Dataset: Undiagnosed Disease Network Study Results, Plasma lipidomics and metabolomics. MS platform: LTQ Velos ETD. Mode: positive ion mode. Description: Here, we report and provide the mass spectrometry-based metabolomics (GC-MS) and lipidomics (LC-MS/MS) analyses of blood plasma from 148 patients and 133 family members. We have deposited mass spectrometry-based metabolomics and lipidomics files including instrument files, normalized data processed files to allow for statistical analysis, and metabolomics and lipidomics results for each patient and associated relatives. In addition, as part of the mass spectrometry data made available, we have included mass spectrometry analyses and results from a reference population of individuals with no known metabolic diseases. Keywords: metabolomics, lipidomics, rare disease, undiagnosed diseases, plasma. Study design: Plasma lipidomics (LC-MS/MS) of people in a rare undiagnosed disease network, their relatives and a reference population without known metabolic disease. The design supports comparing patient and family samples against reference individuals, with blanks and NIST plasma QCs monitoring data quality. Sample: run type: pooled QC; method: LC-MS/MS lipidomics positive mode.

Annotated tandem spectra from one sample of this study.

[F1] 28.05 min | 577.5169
93.0696 7 <C7H9+>
95.0853 55 <C7H11+>
97.1009 26 <C7H13+>
107.0854 7 <C8H11+>
109.1010 39 <C8H13+>
111.1167 11 <C8H15+>
121.1011 22 <C9H13+>
123.1167 20 <C9H15+>
135.1168 22 <C10H15+>
137.1324 9 <C10H17+>
149.1324 12 <C11H17+>
151.1481 6 <C11H19+>
163.1481 5 <C12H19+>
165.1636 6 <C12H21+>
239.2368 15 <C16H31O+>
247.2420 11 <C18H31+>
265.2525 21 <C18H33O+>
577.5186 100 <C37H69O4+ (precursor)>
Assignment: The ion is C37H69O4+. Likely class: Glycerolipids.

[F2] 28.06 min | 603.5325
93.0697 13 <C7H9+>
95.0854 58 <C7H11+>
97.1010 31 <C7H13+>
107.0855 14 <C8H11+>
109.1011 39 <C8H13+>
111.1168 17 <C8H15+>
121.1012 43 <C9H13+>
123.1168 17 <C9H15+>
135.1170 46 <C10H15+>
137.1326 8 <C10H17+>
139.1118 6 <C9H15O+>
149.1326 23 <C11H17+>
151.1483 7 <C11H19+>
163.1482 10 <C12H19+>
165.1638 8 <C12H21+>
247.2423 21 <C18H31+>
265.2527 43 <C18H33O+>
603.5351 100 <C39H71O4+ (precursor)>
Assignment: The ion is C39H71O4+. Likely class: Glycerolipids.

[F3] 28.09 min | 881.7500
95.0853 1 <C7H11+>
109.1009 1 <C8H13+>
121.1012 1 <C9H13+>
123.1169 1 <C9H15+>
239.2370 1 <C16H31O+>
265.2525 2 <C18H33O+>
577.5189 15
578.5237 1
579.5293 1 <C35H72NaO4+>
580.5300 1
581.5344 1
597.4843 1 <C37H66NaO4+>
599.5012 16
600.5070 1
603.5348 9 <C39H71O4+>
604.5369 1
625.5168 10 <C39H70NaO4+>
881.7561 100 <C55H102NaO6+ (precursor)>
Assignment: Likely formula C55H102O6 ([M+Na]+, ion C55H102NaO6+). Likely class: Glycerolipids.

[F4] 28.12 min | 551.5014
95.0853 51 <C7H11+>
97.1009 16 <C7H13+>
109.1010 37 <C8H13+>
111.1167 5 <C8H15+>
123.1167 20 <C9H15+>
125.1323 3 <C9H17+>
137.1324 11 <C10H17+>
151.1480 5 <C11H19+>
165.1638 3 <C12H21+>
221.2265 5 <C16H29+>
239.2368 27 <C16H31O+>
551.5031 100 <C35H67O4+ (precursor)>
Assignment: The ion is C35H67O4+. Likely class: Glycerolipids.

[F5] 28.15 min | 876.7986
95.0853 11 <C7H11+>
97.1010 5 <C7H13+>
109.1011 7 <C8H13+>
111.1169 3
121.1011 5 <C9H13+>
123.1168 5 <C9H15+>
135.1169 6 <C10H15+>
149.1325 4
239.2367 5 <C16H31O+>
247.2422 5 <C18H31+>
265.2527 16 <C18H33O+>
339.2889 3
575.5037 9 <C37H67O4+>
577.5189 100 <C37H69O4+>
579.5342 9 <C37H71O4+>
603.5347 62 <C39H71O4+>
Assignment: triacylglycerol; TG 52:2; C55H102O6; [M+NH4]+.

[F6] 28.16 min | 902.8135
95.0852 11 <C7H11+>
97.1009 5 <C7H13+>
109.1009 8 <C8H13+>
111.1167 3
121.1011 7 <C9H13+>
123.1166 5 <C9H15+>
135.1167 8 <C10H15+>
149.1324 5 <C11H17+>
247.2418 6 <C18H31+>
263.2370 4 <C18H31O+>
265.2524 15 <C18H33O+>
339.2891 5 <C21H39O3+>
601.5195 28 <C39H69O4+>
603.5344 100 <C39H71O4+>
605.5504 30 <C39H73O4+>
629.5502 4
Assignment: triacylglycerol; TG 54:3; C57H104O6; [M+NH4]+.

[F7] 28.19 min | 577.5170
93.0695 7 <C7H9+>
95.0853 52 <C7H11+>
97.1009 23 <C7H13+>
107.0854 6 <C8H11+>
109.1010 37 <C8H13+>
111.1167 11 <C8H15+>
121.1011 22 <C9H13+>
123.1167 18 <C9H15+>
135.1168 22 <C10H15+>
137.1324 9 <C10H17+>
149.1324 11 <C11H17+>
151.1480 6 <C11H19+>
163.1482 4 <C12H19+>
165.1638 5 <C12H21+>
239.2369 14 <C16H31O+>
247.2420 10 <C18H31+>
265.2526 21 <C18H33O+>
577.5186 100 <C37H69O4+ (precursor)>
Assignment: The ion is C37H69O4+. Likely class: Glycerolipids.

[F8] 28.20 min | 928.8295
93.0696 11 <C7H9+>
95.0853 35 <C7H11+>
97.1010 13 <C7H13+>
107.0854 11 <C8H11+>
109.1011 25 <C8H13+>
121.1012 19 <C9H13+>
123.1168 14 <C9H15+>
135.1170 19 <C10H15+>
149.1325 11 <C11H17+>
265.2526 20 <C18H33O+>
289.2529 12 <C20H33O+>
339.2895 12 <C21H39O3+>
601.5201 27 <C39H69O4+>
603.5349 35 <C39H71O4+>
605.5512 43 <C39H73O4+>
627.5350 42 <C41H71O4+>
629.5510 100 <C41H73O4+>
631.5664 49 <C41H75O4+>
Assignment: Level 3: TG 56:4 | C59H106O6 | [M+NH4]+. Sum composition; the individual chains are not resolved.

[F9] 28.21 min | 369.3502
95.0854 4 <C7H11+>
109.1012 6 <C8H13+>
123.1170 3 <C9H15+>
135.1171 10 <C10H15+>
147.1171 13 <C11H15+>
149.1327 6 <C11H17+>
161.1327 13 <C12H17+>
175.1483 6 <C13H19+ loss of C14H26>
189.1642 5 <C14H21+ loss of C13H24>
203.1798 4 <C15H23+ loss of C12H22>
215.1797 5 <C16H23+ loss of C11H22>
229.1954 3 <C17H25+ loss of C10H20>
233.2269 4 <C17H29+ loss of C10H16>
243.2111 6 <C18H27+ loss of C9H18>
257.2267 4 <C19H29+ loss of C8H16>
259.2425 5 <C19H31+ loss of C8H14>
287.2736 5 <C21H35+ loss of C6H10>
369.3522 100 <C27H45+ (precursor)>
Assignment: The ion is C27H45+. Likely class: Steroids and steroid derivatives.

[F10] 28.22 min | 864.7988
95.0853 19 <C7H11+>
97.1009 10 <C7H13+>
109.1010 15 <C8H13+>
111.1167 5 <C8H15+>
121.1011 4 <C9H13+>
123.1167 10 <C9H15+>
135.1169 5 <C10H15+>
137.1324 5 <C10H17+>
151.1481 4
239.2368 8 <C16H31O+>
247.2419 4
265.2524 14 <C18H33O+>
563.5042 9 <C36H67O4+>
565.5187 100 <C36H69O4+>
577.5185 78 <C37H69O4+>
591.5344 87 <C38H71O4+>
605.5508 6 <C39H73O4+>
Assignment: [M+NH4]+ of TG 51:1, C54H102O6 (rule-based lipid annotation).

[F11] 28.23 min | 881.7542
95.0853 1 <C7H11+>
109.1010 1 <C8H13+>
121.1012 1 <C9H13+>
239.2373 1 <C16H31O+>
265.2526 1 <C18H33O+>
575.5045 2 <C37H67O4+>
577.5193 12 <C37H69O4+>
578.5231 2
579.5348 2 <C37H71O4+>
597.4863 3 <C37H66NaO4+>
599.5012 13
600.5058 2
601.5188 2
603.5352 9 <C39H71O4+>
604.5393 1
625.5172 11 <C39H70NaO4+>
626.5203 2
881.7565 100 <C55H102NaO6+ (precursor)>
Assignment: Likely formula C55H102O6 ([M+Na]+, ion C55H102NaO6+). Likely class: Glycerolipids.

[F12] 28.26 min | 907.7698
95.0852 1 <C7H11+>
97.1010 1 <C7H13+>
109.1009 1 <C8H13+>
121.1014 1 <C9H13+>
135.1167 1 <C10H15+>
265.2523 1 <C18H33O+>
577.5197 1
579.5308 1
599.5010 1
601.5192 6 <C39H69O4+>
603.5344 13
605.5506 5 <C39H73O4+>
623.5010 7 <C39H68NaO4+>
625.5164 15
627.5316 5
629.5539 1
651.5332 1 <C41H72NaO4+>
907.7714 100 <C57H104NaO6+ (precursor)>
Assignment: Likely formula C57H104O6 ([M+Na]+, ion C57H104NaO6+). Likely class: Glycerolipids.

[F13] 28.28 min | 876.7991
95.0853 13 <C7H11+>
97.1009 5 <C7H13+>
109.1011 9 <C8H13+>
121.1011 6 <C9H13+>
123.1168 5 <C9H15+>
135.1168 7 <C10H15+>
149.1326 4 <C11H17+>
239.2369 7 <C16H31O+>
247.2418 6 <C18H31+>
265.2523 16 <C18H33O+>
313.2737 5 <C19H37O3+>
339.2894 5 <C21H39O3+>
575.5042 15 <C37H67O4+>
577.5185 100 <C37H69O4+>
579.5339 17 <C37H71O4+>
603.5344 65 <C39H71O4+>
Assignment: Level 3: TG 52:2 | C55H102O6 | [M+NH4]+. Sum composition; the individual chains are not resolved.

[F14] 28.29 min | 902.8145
95.0853 14 <C7H11+>
97.1010 6 <C7H13+>
109.1010 11 <C8H13+>
111.1168 4
121.1012 9 <C9H13+>
123.1167 6 <C9H15+>
135.1168 9 <C10H15+>
149.1325 5 <C11H17+>
247.2421 6 <C18H31+>
263.2368 5 <C18H31O+>
265.2525 15 <C18H33O+>
339.2896 9 <C21H39O3+>
341.3051 4
577.5190 5 <C37H69O4+>
601.5197 34 <C39H69O4+>
603.5345 100 <C39H71O4+>
605.5509 34 <C39H73O4+>
629.5504 5 <C41H73O4+>
Assignment: Lipid: TG 54:3 (C57H104O6, [M+NH4]+).

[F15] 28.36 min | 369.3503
95.0853 4 <C7H11+>
109.1011 6 <C8H13+>
123.1169 3 <C9H15+>
135.1170 10 <C10H15+>
147.1169 14 <C11H15+>
149.1326 5 <C11H17+>
161.1326 13 <C12H17+>
175.1482 6 <C13H19+ loss of C14H26>
189.1639 4 <C14H21+ loss of C13H24>
203.1797 4 <C15H23+ loss of C12H22>
215.1794 5 <C16H23+ loss of C11H22>
233.2265 4 <C17H29+ loss of C10H16>
243.2109 6 <C18H27+ loss of C9H18>
257.2264 4 <C19H29+ loss of C8H16>
259.2422 5 <C19H31+ loss of C8H14>
273.2578 3 <C20H33+ loss of C7H12>
287.2732 4 <C21H35+ loss of C6H10>
369.3518 100 <C27H45+ (precursor)>
Assignment: The ion is C27H45+. Likely class: Steroids and steroid derivatives.

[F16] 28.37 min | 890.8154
95.0853 14 <C7H11+>
97.1010 8 <C7H13+>
109.1011 11 <C8H13+>
111.1168 5 <C8H15+>
121.1012 8 <C9H13+>
123.1169 6 <C9H15+>
135.1170 8 <C10H15+>
149.1326 5 <C11H17+>
247.2423 5 <C18H31+>
253.2524 4 <C17H33O+>
265.2527 16 <C18H33O+>
577.5192 12 <C37H69O4+>
589.5204 13 <C38H69O4+>
591.5351 100 <C38H71O4+>
593.5503 7 <C38H73O4+>
603.5349 50 <C39H71O4+>
605.5511 6 <C39H73O4+>
617.5510 15 <C40H73O4+>
Assignment: Lipid: TG 53:2 (C56H104O6, [M+NH4]+).

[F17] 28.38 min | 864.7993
95.0853 19 <C7H11+>
97.1010 9 <C7H13+>
109.1011 14 <C8H13+>
111.1168 5 <C8H15+>
121.1011 5 <C9H13+>
123.1168 9 <C9H15+>
135.1170 6 <C10H15+>
137.1326 5 <C10H17+>
239.2370 11 <C16H31O+>
253.2527 7 <C17H33O+>
265.2527 13 <C18H33O+>
551.5037 7 <C35H67O4+>
563.5045 26 <C36H67O4+>
565.5191 93 <C36H69O4+>
577.5191 82 <C37H69O4+>
579.5334 10 <C37H71O4+>
591.5349 100 <C38H71O4+>
605.5512 12 <C39H73O4+>
Assignment: Level 3: TG 51:1 | C54H102O6 | [M+NH4]+. Only the total of carbons and double bonds is known.

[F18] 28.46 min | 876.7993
95.0854 12 <C7H11+>
97.1010 6 <C7H13+>
109.1011 9 <C8H13+>
111.1169 4
121.1013 7 <C9H13+>
123.1170 5 <C9H15+>
135.1170 7 <C10H15+>
149.1326 3
239.2370 5 <C16H31O+>
247.2424 6 <C18H31+>
265.2528 16 <C18H33O+>
313.2736 3
339.2894 4
575.5046 6 <C37H67O4+>
577.5190 100 <C37H69O4+>
579.5322 6 <C37H71O4+>
603.5348 55 <C39H71O4+>
Assignment: Level 3: TG 52:2 | C55H102O6 | [M+NH4]+.

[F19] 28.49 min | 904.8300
95.0853 14 <C7H11+>
97.1008 6 <C7H13+>
109.1011 12 <C8H13+>
111.1170 5 <C8H15+>
121.1013 7 <C9H13+>
123.1167 5 <C9H15+>
135.1168 10 <C10H15+>
137.1326 4
149.1328 3
247.2413 4 <C18H31+>
265.2520 19 <C18H33O+>
293.2842 4 <C20H37O+>
339.2893 4
577.5193 24 <C37H69O4+>
603.5349 44 <C39H71O4+>
605.5507 100 <C39H73O4+>
631.5662 24 <C41H75O4+>
Assignment: Lipid: TG 54:2 (C57H106O6, [M+NH4]+). Only the total of carbons and double bonds is known.

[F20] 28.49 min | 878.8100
95.0853 19 <C7H11+>
97.1009 7 <C7H13+>
109.1011 8 <C8H13+>
121.1006 9 <C9H13+>
135.1180 6
137.1322 7 <C10H17+>
239.2362 10 <C16H31O+>
265.2529 22 <C18H33O+>
575.5018 26
577.5190 100 <C37H69O4+>
579.5342 82 <C37H71O4+>
597.4830 38
599.4980 28
601.5193 27
605.5507 90 <C39H73O4+>
623.5019 22
670.4025 6
872.7176 6
Assignment: Likely formula C55H104O6 ([M+NH4]+, ion C55H108NO6+). Likely class: Glycerolipids.

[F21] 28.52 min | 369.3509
95.0852 5 <C7H11+>
109.1010 6 <C8H13+>
123.1168 3 <C9H15+>
135.1168 10 <C10H15+>
147.1167 13 <C11H15+>
149.1325 5 <C11H17+>
161.1324 14 <C12H17+>
175.1481 7 <C13H19+ loss of C14H26>
189.1638 5 <C14H21+ loss of C13H24>
203.1795 5 <C15H23+ loss of C12H22>
215.1793 5 <C16H23+ loss of C11H22>
233.2265 4 <C17H29+ loss of C10H16>
243.2105 6 <C18H27+ loss of C9H18>
257.2262 4 <C19H29+ loss of C8H16>
259.2421 5 <C19H31+ loss of C8H14>
273.2578 3 <C20H33+ loss of C7H12>
287.2733 4 <C21H35+ loss of C6H10>
369.3515 100 <C27H45+ (precursor)>
Assignment: The ion is C27H45+. Likely class: Steroids and steroid derivatives.

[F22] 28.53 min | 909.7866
95.0853 1 <C7H11+>
109.1008 1 <C8H13+>
121.1011 1 <C9H13+>
135.1169 1
265.2526 2 <C18H33O+>
577.5184 2
599.5007 2
603.5350 7 <C39H71O4+>
604.5374 1
605.5509 15 <C39H73O4+>
606.5528 1
625.5171 9 <C39H70NaO4+>
626.5220 1
627.5323 15
628.5376 1
631.5649 1
653.5475 2 <C41H74NaO4+>
909.7876 100 <C57H106NaO6+ (precursor)>
Assignment: Likely formula C57H106O6 ([M+Na]+, ion C57H106NaO6+). Likely class: Glycerolipids.

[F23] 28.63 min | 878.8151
95.0853 16 <C7H11+>
97.1010 8 <C7H13+>
109.1011 13 <C8H13+>
111.1168 4 <C8H15+>
121.1012 5 <C9H13+>
123.1169 7 <C9H15+>
135.1168 5 <C10H15+>
137.1324 4 <C10H17+>
239.2371 9 <C16H31O+>
247.2421 5 <C18H31+>
265.2527 14 <C18H33O+>
267.2683 7 <C18H35O+>
313.2738 4
577.5191 93 <C37H69O4+>
579.5347 93 <C37H71O4+>
605.5508 100 <C39H73O4+>
Assignment: Lipid: TG 52:1 (C55H104O6, [M+NH4]+).

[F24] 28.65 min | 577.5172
93.0697 7 <C7H9+>
95.0853 53 <C7H11+>
97.1010 23 <C7H13+>
107.0855 5 <C8H11+>
109.1011 37 <C8H13+>
111.1168 11 <C8H15+>
121.1012 21 <C9H13+>
123.1168 18 <C9H15+>
135.1169 21 <C10H15+>
137.1326 9 <C10H17+>
149.1325 11 <C11H17+>
151.1483 6 <C11H19+>
163.1481 4 <C12H19+>
165.1638 5 <C12H21+>
239.2371 15 <C16H31O+>
247.2423 11 <C18H31+>
265.2527 21 <C18H33O+>
577.5190 100 <C37H69O4+ (precursor)>
Assignment: The ion is C37H69O4+. Likely class: Glycerolipids.

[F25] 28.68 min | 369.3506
95.0854 7 <C7H11+>
109.1011 10 <C8H13+>
123.1169 5 <C9H15+>
135.1170 14 <C10H15+>
147.1169 20 <C11H15+>
149.1325 8 <C11H17+>
161.1326 20 <C12H17+>
175.1482 9 <C13H19+ loss of C14H26>
189.1639 7 <C14H21+ loss of C13H24>
203.1795 5 <C15H23+ loss of C12H22>
215.1795 7 <C16H23+ loss of C11H22>
233.2265 5 <C17H29+ loss of C10H16>
243.2108 8 <C18H27+ loss of C9H18>
257.2265 6 <C19H29+ loss of C8H16>
259.2421 8 <C19H31+ loss of C8H14>
273.2579 5 <C20H33+ loss of C7H12>
287.2730 5 <C21H35+ loss of C6H10>
369.3519 100 <C27H45+ (precursor)>
Assignment: The ion is C27H45+. Likely class: Steroids and steroid derivatives.

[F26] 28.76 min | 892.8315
95.0853 23 <C7H11+>
97.1010 14 <C7H13+>
109.1011 19 <C8H13+>
111.1168 8 <C8H15+>
121.1012 6 <C9H13+>
123.1169 11 <C9H15+>
135.1170 7 <C10H15+>
137.1325 7 <C10H17+>
247.2422 5 <C18H31+>
265.2526 14 <C18H33O+>
267.2683 6 <C18H35O+>
565.5190 5 <C36H69O4+>
577.5190 15 <C37H69O4+>
579.5328 4 <C37H71O4+>
591.5352 88 <C38H71O4+>
593.5505 100 <C38H73O4+>
605.5509 83 <C39H73O4+>
619.5665 24 <C40H75O4+>
Assignment: Lipid: TG 53:1 (C56H106O6, [M+NH4]+).

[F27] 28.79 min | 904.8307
95.0853 13 <C7H11+>
97.1010 6 <C7H13+>
109.1011 8 <C8H13+>
111.1168 4
121.1012 8 <C9H13+>
123.1169 5 <C9H15+>
135.1169 7 <C10H15+>
149.1324 4
247.2423 6 <C18H31+>
265.2527 13 <C18H33O+>
267.2681 4 <C18H35O+>
339.2896 6 <C21H39O3+>
341.3052 7 <C21H41O3+>
577.5189 7 <C37H69O4+>
603.5349 62 <C39H71O4+>
605.5507 100 <C39H73O4+>
607.5663 14 <C39H75O4+>
631.5660 8 <C41H75O4+>
Assignment: Level 3: TG 54:2 | C57H106O6 | [M+NH4]+.

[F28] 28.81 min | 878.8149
95.0853 19 <C7H11+>
97.1010 9 <C7H13+>
109.1011 13 <C8H13+>
111.1167 5 <C8H15+>
121.1011 7 <C9H13+>
123.1168 8 <C9H15+>
135.1168 7 <C10H15+>
239.2372 10 <C16H31O+>
247.2422 6 <C18H31+>
265.2525 14 <C18H33O+>
267.2691 5 <C18H35O+>
313.2735 6 <C19H37O3+>
341.3053 6 <C21H41O3+>
577.5190 84 <C37H69O4+>
578.5234 15
579.5336 100 <C37H71O4+>
604.5382 9
605.5500 88 <C39H73O4+>
Assignment: [M+NH4]+ of TG 52:1, C55H104O6 (rule-based lipid annotation).

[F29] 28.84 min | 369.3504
95.0854 5 <C7H11+>
109.1011 6 <C8H13+>
123.1169 4 <C9H15+>
135.1170 10 <C10H15+>
147.1170 13 <C11H15+>
149.1326 5 <C11H17+>
161.1326 14 <C12H17+>
175.1483 6 <C13H19+ loss of C14H26>
189.1642 4 <C14H21+ loss of C13H24>
203.1798 4 <C15H23+ loss of C12H22>
215.1795 5 <C16H23+ loss of C11H22>
233.2267 4 <C17H29+ loss of C10H16>
243.2110 5 <C18H27+ loss of C9H18>
257.2266 4 <C19H29+ loss of C8H16>
259.2424 6 <C19H31+ loss of C8H14>
273.2578 3 <C20H33+ loss of C7H12>
287.2735 5 <C21H35+ loss of C6H10>
369.3520 100 <C27H45+ (precursor)>
Assignment: The ion is C27H45+. Likely class: Steroids and steroid derivatives.
